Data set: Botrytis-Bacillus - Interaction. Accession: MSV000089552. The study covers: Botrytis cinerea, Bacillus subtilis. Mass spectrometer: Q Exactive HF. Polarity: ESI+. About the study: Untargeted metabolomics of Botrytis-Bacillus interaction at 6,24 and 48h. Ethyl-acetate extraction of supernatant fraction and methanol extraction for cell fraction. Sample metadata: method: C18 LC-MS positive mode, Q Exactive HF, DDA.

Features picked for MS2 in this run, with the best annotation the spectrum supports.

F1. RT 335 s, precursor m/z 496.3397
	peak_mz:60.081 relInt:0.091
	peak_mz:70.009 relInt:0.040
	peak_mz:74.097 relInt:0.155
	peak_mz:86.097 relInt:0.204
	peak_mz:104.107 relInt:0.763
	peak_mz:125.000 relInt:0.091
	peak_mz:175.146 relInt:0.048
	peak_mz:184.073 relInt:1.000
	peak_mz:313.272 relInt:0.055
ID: lysophosphatidylcholine; LPC 16:0; C24H50NO7P; [M+H]+.
Peak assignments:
  m/z 184.073 C5H15NO4P+
  m/z 125.000 C2H6O4P+
  m/z 104.107 C5H14NO+
  m/z 86.097 C5H12N+
  m/z 74.097 C4H12N+
  m/z 60.081 C3H10N+

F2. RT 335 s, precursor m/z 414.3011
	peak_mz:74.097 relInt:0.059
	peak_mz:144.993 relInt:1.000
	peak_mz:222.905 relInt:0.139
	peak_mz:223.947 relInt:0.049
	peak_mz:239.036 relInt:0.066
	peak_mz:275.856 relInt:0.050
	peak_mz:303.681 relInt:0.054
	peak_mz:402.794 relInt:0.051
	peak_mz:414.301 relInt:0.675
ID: The ion is C21H45NNaO3S+. This ion alone may not settle the call. Estimated probability 0.92.
Peak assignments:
  m/z 414.301 C21H45NNaO3S+ (precursor)
  m/z 144.993 C3H6NaO3S+
  m/z 74.097 C4H12N+

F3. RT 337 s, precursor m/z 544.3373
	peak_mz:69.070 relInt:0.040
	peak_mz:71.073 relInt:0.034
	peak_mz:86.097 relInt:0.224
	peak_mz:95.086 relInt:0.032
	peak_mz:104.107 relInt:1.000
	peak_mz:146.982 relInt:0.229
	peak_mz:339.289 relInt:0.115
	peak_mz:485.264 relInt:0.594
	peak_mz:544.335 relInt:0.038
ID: LPC 18:1, C26H52NO7P, [M+Na]+ (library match). (lysophosphatidylcholine).
Peak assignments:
  m/z 544.335 C26H52NNaO7P+ (precursor)
  m/z 485.264 C23H43NaO7P+ (loss of C3H9N)
  m/z 339.289 C21H39O3+
  m/z 146.982 C2H5NaO4P+
  m/z 104.107 C5H14NO+
  m/z 95.086 C7H11+
  m/z 86.097 C5H12N+

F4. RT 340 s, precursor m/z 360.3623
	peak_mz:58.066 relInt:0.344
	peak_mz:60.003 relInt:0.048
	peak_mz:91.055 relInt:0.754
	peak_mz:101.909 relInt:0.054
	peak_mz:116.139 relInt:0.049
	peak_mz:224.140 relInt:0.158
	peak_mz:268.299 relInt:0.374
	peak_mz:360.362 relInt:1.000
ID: [M]+ of C25H46N: Cetalkonium, CCCCCCCCCCCCCCCC[N+](C)(C)Cc1ccccc1, or an isomer much like it. Class: Benzene and substituted derivatives. Estimated probability 0.96.
Peak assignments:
  m/z 360.362 C25H46N+ (precursor)
  m/z 91.055 C7H7+
  m/z 58.066 C3H8N+
Structure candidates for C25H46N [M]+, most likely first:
  Cetalkonium, CCCCCCCCCCCCCCCC[N+](C)(C)Cc1ccccc1 0.96
  none of these 0.04

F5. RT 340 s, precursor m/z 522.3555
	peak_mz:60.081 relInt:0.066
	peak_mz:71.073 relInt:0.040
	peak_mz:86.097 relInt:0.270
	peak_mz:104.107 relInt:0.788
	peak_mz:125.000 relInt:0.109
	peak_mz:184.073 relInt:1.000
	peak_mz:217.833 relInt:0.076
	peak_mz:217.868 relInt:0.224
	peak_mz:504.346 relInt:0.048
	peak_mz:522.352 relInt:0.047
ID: LPC 18:1, C26H52NO7P, [M+H]+; lysophosphatidylcholine by its class-specific fragments.
Peak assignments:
  m/z 522.352 C26H53NO7P+ (precursor)
  m/z 504.346 C26H51NO6P+ (loss of H2O)
  m/z 184.073 C5H15NO4P+
  m/z 125.000 C2H6O4P+
  m/z 104.107 C5H14NO+
  m/z 86.097 C5H12N+
  m/z 60.081 C3H10N+

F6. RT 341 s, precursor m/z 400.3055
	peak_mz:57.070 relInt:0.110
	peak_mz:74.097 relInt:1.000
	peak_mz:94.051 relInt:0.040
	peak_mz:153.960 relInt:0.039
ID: The ion is C22H42NO5+. Estimated probability 0.95.
Peak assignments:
  m/z 74.097 C4H12N+
  m/z 57.070 C4H9+

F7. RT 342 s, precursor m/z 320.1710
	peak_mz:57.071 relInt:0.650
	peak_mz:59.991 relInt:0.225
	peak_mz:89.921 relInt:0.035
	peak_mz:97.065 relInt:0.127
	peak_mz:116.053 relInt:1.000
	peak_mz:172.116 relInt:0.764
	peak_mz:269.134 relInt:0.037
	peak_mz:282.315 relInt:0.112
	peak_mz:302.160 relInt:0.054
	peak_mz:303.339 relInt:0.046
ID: Likely formula C15H29NO2S2 ([M+H]+, ion C15H30NO2S2+). Estimated probability 0.94.
Peak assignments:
  m/z 172.116 C9H18NS+ (loss of C6H12O2S)
  m/z 116.053 C5H10NS+
  m/z 97.065 C6H9O+
  m/z 59.991 CH2NS+
  m/z 57.071 C4H9+

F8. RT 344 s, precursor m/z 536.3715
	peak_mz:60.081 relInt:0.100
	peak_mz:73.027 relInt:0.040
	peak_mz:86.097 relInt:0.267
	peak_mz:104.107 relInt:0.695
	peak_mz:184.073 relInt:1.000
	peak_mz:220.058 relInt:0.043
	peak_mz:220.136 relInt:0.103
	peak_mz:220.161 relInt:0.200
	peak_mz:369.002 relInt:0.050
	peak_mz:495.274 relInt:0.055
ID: lysophosphatidylcholine; LPC 19:1; C27H54NO7P; [M+H]+.
Peak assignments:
  m/z 220.058 C4H15NO7P+
  m/z 184.073 C5H15NO4P+
  m/z 104.107 C5H14NO+
  m/z 86.097 C5H12N+
  m/z 60.081 C3H10N+

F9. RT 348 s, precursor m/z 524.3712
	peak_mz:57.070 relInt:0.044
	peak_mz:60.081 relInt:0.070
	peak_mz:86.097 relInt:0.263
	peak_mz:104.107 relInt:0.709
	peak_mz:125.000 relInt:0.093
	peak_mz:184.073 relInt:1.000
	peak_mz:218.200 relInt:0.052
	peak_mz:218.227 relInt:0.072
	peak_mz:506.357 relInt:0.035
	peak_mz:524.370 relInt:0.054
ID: Lipid: LPC 18:0 (C26H54NO7P, [M+H]+). The spectrum gives chain length, not branching or attachment site.
Peak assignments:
  m/z 524.370 C26H55NO7P+ (precursor)
  m/z 184.073 C5H15NO4P+
  m/z 125.000 C2H6O4P+
  m/z 104.107 C5H14NO+
  m/z 86.097 C5H12N+
  m/z 60.081 C3H10N+
  m/z 57.070 C4H9+

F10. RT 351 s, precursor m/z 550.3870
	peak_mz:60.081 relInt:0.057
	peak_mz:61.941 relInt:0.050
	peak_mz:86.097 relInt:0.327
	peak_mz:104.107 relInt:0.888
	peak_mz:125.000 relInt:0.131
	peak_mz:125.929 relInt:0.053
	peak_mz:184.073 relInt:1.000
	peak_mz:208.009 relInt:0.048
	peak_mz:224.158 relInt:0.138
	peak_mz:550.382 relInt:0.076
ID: lysophosphatidylcholine; LPC 20:1; C28H56NO7P; [M+H]+.
Peak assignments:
  m/z 550.382 C28H57NO7P+ (precursor)
  m/z 184.073 C5H15NO4P+
  m/z 125.000 C2H6O4P+
  m/z 104.107 C5H14NO+
  m/z 86.097 C5H12N+
  m/z 60.081 C3H10N+

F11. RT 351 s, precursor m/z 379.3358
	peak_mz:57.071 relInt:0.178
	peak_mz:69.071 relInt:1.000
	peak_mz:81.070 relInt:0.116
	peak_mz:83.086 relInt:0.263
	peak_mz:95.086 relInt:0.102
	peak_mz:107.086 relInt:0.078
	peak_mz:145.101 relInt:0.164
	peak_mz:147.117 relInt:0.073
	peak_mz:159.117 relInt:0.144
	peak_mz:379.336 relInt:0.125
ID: The ion is C28H43+. Class: Steroids and steroid derivatives. Estimated probability 1.00.
Peak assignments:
  m/z 379.336 C28H43+ (precursor)
  m/z 159.117 C12H15+
  m/z 147.117 C11H15+
  m/z 145.101 C11H13+
  m/z 107.086 C8H11+
  m/z 95.086 C7H11+
  m/z 83.086 C6H11+
  m/z 81.070 C6H9+
  m/z 69.071 C5H9+
  m/z 57.071 C4H9+
Structure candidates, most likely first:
  Ergosterol, CC(C)C(C)C=CC(C)C1CCC2C3=CC=C4CC(O)CCC4(C)C3CCC21C as [M+H-H2O]+ 0.26
  CC(C)C(C)C=CC(C)C1CCC2C3C(O)C=C4CC(O)CCC4(C)C3CCC12C as [M+H-2H2O]+ 0.08
  CC1=C(C=CC2=CCCC3(C)C2CCC3C(C)C=CC(C)C(C)C)CC(O)CC1 as [M+H-H2O]+ 0.04
  ergosta-7,22-diene-3beta,6beta-diol, CC(C)C(C)C=CC(C)C1CCC2C3=CC(O)C4CC(O)CCC4(C)C3CCC21C as [M+H-2H2O]+ 0.03
  none of these 0.59

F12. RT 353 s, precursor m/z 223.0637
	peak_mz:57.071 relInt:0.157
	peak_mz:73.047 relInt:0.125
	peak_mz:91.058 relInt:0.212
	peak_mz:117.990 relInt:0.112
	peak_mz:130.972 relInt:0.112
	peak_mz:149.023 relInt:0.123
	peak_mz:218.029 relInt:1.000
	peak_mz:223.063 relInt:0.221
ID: Unassigned.

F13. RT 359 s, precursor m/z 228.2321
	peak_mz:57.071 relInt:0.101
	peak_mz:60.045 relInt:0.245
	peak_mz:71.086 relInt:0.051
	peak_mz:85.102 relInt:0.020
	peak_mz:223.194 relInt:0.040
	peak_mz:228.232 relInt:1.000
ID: Likely formula C14H29NO ([M+H]+, ion C14H30NO+). Estimated probability 0.92.
Peak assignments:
  m/z 228.232 C14H30NO+ (precursor)
  m/z 85.102 C6H13+ (loss of C8H17NO)
  m/z 71.086 C5H11+ (loss of C9H19NO)
  m/z 60.045 C2H6NO+ (loss of C12H24)
  m/z 57.071 C4H9+ (loss of C10H21NO)
Structure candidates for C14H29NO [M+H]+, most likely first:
  N-dodecylacetamide, CCCCCCCCCCCCNC(C)=O 0.48
  none of these 0.52

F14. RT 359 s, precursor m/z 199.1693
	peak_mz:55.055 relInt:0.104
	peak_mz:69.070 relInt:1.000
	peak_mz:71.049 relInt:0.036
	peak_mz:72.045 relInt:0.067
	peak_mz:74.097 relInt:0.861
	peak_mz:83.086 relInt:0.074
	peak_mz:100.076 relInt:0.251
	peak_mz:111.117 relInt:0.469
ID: Likely formula C12H22O2 ([M+H]+, ion C12H23O2+). Estimated probability 0.97.
Peak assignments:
  m/z 111.117 C8H15+ (loss of C4H8O2)
  m/z 83.086 C6H11+ (loss of C6H12O2)
  m/z 69.070 C5H9+ (loss of C7H14O2)
  m/z 55.055 C4H7+ (loss of C8H16O2)

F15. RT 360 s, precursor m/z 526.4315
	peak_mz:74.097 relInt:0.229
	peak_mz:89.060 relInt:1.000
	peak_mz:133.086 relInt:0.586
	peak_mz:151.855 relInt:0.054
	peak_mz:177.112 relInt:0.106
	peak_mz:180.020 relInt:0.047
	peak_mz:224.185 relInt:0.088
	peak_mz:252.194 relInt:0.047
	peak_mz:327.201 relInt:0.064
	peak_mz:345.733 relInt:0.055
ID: The ion is C27H60NO8+. Class: Organooxygen compounds. Estimated probability 0.99.
Peak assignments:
  m/z 327.201 C14H31O8+ (loss of C13H29N)

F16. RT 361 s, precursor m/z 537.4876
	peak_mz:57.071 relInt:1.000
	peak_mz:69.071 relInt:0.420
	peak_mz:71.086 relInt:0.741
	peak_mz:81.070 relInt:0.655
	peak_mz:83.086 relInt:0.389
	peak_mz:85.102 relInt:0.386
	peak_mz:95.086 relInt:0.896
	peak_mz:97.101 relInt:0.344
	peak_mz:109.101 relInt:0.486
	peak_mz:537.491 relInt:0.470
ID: The ion is C34H65O4+. Class: Glycerolipids. Estimated probability 1.00.
Peak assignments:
  m/z 537.491 C34H65O4+ (precursor)
  m/z 109.101 C8H13+
  m/z 97.101 C7H13+
  m/z 95.086 C7H11+
  m/z 85.102 C6H13+
  m/z 83.086 C6H11+
  m/z 81.070 C6H9+
  m/z 71.086 C5H11+
  m/z 69.071 C5H9+
  m/z 57.071 C4H9+

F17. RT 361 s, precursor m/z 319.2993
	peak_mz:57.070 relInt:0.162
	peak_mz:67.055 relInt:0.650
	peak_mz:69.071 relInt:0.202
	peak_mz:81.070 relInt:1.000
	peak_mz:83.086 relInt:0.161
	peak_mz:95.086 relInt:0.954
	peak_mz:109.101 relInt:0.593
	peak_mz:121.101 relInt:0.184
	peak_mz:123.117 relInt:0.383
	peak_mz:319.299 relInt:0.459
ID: The ion is C22H39O+. Class: Fatty Acyls. Estimated probability 1.00.
Peak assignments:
  m/z 319.299 C22H39O+ (precursor)
  m/z 123.117 C9H15+ (loss of C13H24O)
  m/z 121.101 C9H13+ (loss of C13H26O)
  m/z 109.101 C8H13+
  m/z 95.086 C7H11+
  m/z 83.086 C6H11+
  m/z 81.070 C6H9+
  m/z 69.071 C5H9+
  m/z 67.055 C5H7+
  m/z 57.070 C4H9+

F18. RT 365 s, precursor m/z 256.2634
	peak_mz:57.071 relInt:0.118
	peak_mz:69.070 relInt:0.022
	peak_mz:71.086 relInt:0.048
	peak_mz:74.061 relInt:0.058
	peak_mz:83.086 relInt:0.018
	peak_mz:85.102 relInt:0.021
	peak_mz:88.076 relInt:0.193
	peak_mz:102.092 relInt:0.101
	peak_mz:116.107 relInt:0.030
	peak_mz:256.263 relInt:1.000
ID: Neutral formula C16H33NO ([M+H]+); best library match Palmitamide, SMILES O=C(N)CCCCCCCCCCCCCCC. Shorthand FA 16:0 amide. Chain, branch and double-bond positions are not determined. Belongs to Lipids and lipid-like molecules / Fatty Acyls.
Peak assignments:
  m/z 256.263 C16H34NO+ (precursor)
  m/z 116.107 C6H14NO+ (loss of C10H20)
  m/z 102.092 C5H12NO+ (loss of C11H22)
  m/z 88.076 C4H10NO+ (loss of C12H24)
  m/z 85.102 C6H13+ (loss of C10H21NO)
  m/z 83.086 C6H11+ (loss of C10H23NO)
  m/z 74.061 C3H8NO+ (loss of C13H26)
  m/z 71.086 C5H11+ (loss of C11H23NO)
  m/z 69.070 C5H9+ (loss of C11H25NO)
  m/z 57.071 C4H9+ (loss of C12H25NO)

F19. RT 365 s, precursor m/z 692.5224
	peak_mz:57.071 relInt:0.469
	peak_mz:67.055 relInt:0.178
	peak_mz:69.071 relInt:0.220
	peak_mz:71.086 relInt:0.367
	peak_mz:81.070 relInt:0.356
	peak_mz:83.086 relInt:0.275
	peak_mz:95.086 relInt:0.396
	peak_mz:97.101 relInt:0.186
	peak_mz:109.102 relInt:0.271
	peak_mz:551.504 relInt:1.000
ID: Lipid: PE 32:0 (C37H74NO8P, [M+H]+).
Peak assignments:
  m/z 551.504 C35H67O4+ (loss of C2H8NO4P)
  m/z 109.102 C8H13+
  m/z 97.101 C7H13+
  m/z 95.086 C7H11+
  m/z 83.086 C6H11+
  m/z 81.070 C6H9+
  m/z 71.086 C5H11+
  m/z 69.071 C5H9+
  m/z 67.055 C5H7+
  m/z 57.071 C4H9+

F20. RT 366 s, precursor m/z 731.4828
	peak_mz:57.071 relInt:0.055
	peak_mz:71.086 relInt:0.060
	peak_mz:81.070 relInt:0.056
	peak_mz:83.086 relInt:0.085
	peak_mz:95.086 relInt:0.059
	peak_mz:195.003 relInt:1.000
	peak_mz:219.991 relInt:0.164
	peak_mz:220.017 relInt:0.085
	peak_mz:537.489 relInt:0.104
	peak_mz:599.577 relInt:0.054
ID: Likely formula C37H73O10P ([M+Na]+, ion C37H73NaO10P+). Class: Glycerophospholipids. Estimated probability 0.93.
Peak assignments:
  m/z 537.489 C34H65O4+ (loss of C3H8NaO6P)
  m/z 195.003 C3H9NaO6P+
  m/z 95.086 C7H11+
  m/z 83.086 C6H11+
  m/z 81.070 C6H9+
  m/z 71.086 C5H11+
  m/z 57.071 C4H9+
